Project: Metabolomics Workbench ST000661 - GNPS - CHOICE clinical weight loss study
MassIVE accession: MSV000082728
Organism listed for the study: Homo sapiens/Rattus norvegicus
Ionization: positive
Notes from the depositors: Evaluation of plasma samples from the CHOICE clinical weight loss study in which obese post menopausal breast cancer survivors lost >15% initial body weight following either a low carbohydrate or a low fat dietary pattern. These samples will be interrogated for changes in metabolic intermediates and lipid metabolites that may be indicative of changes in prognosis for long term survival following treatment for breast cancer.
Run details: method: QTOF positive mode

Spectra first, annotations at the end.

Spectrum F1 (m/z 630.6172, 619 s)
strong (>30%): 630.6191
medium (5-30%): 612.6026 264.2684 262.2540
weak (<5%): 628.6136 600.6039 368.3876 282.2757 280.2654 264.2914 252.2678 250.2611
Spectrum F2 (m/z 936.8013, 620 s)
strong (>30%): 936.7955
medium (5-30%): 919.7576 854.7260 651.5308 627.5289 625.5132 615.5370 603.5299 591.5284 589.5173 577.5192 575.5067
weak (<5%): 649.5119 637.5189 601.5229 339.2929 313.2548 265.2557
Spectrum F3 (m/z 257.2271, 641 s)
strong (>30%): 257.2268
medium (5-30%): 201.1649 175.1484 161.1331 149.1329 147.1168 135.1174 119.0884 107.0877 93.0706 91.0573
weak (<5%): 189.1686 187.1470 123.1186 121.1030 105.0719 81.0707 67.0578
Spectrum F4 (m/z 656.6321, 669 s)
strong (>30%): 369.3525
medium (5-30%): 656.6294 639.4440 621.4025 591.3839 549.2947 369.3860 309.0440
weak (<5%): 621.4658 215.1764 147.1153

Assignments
F1 (630.6172): Fragments are those of a ceramide. Mass fits Cer 42:2;O2, C42H81NO3, as [M+H-H2O]+. Sum composition; the individual chains are not resolved.
Annotated peaks: 252.2678 C17H34N+; 262.2540 C18H32N+; 264.2684 C18H34N+; 368.3876 C24H50NO+; 630.6191 C42H80NO2+ (precursor)
F2 (936.8013): The ion is best explained as C60H106NO6+.
Annotated peaks: 339.2929 C24H37N+•; 577.5192 C37H69O4+; 589.5173 C38H69O4+; 601.5229 C42H67NO+•; 615.5370 C40H71O4+; 637.5189 C42H69O4+; 854.7260 C54H96NO6+ loss of C6H10; 936.7955 C60H106NO6+ (precursor)
F3 (257.2271): Composition C19H29+; not identified further.
Annotated peaks: 81.0707 C6H9+; 93.0706 C7H9+; 135.1174 C10H15+; 147.1168 C11H15+; 149.1329 C11H17+; 161.1331 C12H17+ loss of C7H12; 175.1484 C13H19+ loss of C6H10; 201.1649 C15H21+ loss of C4H8; 257.2268 C19H29+ (precursor)
F4 (656.6321): Lipid: CE 17:0 (C44H78O2, [M+NH4]+).
Annotated peaks: 369.3525 C27H45+; 656.6294 C44H82NO2+ (precursor)
